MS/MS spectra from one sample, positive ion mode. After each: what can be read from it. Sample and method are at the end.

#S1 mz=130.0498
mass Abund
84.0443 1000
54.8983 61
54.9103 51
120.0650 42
The ion is C5H8NO3+. tR 6.0 min.
Peaks:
  84.0443: C4H6NO+ loss of CH2O2

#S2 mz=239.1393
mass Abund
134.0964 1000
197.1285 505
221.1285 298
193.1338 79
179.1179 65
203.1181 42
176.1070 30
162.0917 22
Ion C12H19N2O3+, likely [M+H]+ of C12H18N2O3; structure open. tR 6.2 min.
Candidates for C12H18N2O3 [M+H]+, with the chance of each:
  CC(=O)NC(CCCCn1cccc1)C(=O)O (in silico) 18%
  something else 82%
Peaks:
  134.0964: C9H12N+
  179.1179: C10H15N2O+ loss of C2H4O2
  193.1338: C11H17N2O+ loss of CH2O2
  197.1285: C10H17N2O2+ loss of C2H2O
  203.1181: C12H15N2O+ loss of 2 H2O
  221.1285: C12H17N2O2+ loss of H2O

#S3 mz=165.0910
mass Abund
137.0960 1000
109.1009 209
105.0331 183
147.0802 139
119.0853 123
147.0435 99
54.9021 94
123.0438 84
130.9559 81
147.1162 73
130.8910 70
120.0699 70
The ion is C10H13O2+. tR 6.2 min.
Peaks:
  105.0331: C7H5O+ loss of C3H8O
  109.1009: C8H13+ loss of C2O2
  119.0853: C9H11+ loss of CH2O2
  123.0438: C7H7O2+ loss of C3H6
  137.0960: C9H13O+ loss of CO
  147.0802: C10H11O+ loss of H2O

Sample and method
Organism or sample type: Homo sapiens
Mass spectrometer: LTQ Orbitrap
Time: 360 min
Material: urine
Treatment: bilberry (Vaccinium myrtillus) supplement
Method: positive ionization, DDA, LTQ Orbitrap
Title: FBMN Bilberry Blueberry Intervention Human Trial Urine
